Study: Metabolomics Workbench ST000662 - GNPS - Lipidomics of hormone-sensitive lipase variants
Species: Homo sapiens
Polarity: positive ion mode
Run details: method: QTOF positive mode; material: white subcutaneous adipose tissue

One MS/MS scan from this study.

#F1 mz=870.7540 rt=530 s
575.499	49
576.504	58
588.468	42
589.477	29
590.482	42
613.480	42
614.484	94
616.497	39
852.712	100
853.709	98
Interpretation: Level 4: C55H100NO6+.
Peak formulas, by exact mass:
616.497 C38H66NO5+
613.480 C39H65O5+
590.482 C36H64NO5+
